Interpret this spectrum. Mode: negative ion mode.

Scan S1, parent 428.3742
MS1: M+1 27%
102.0909 (13%)
95.8597 (11%)
74.0826 (14%)
59.0138 (100%) C2H3O2-
50.0731 (14%)
Best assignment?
Composition C25H50NO4-; not identified further. RT 427 s. Collision energy 30.

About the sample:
Species: Caenorhabditis elegans
Instrument: Thermo Orbitrap ID-X Tribrid
Time: day 1 adult
Genotype: wild type
Material: whole worms (day 1 adults)
Method: negative mode lipidomics, C18
Medium: NGM plates with OP50, 51 mM NaCl
Sample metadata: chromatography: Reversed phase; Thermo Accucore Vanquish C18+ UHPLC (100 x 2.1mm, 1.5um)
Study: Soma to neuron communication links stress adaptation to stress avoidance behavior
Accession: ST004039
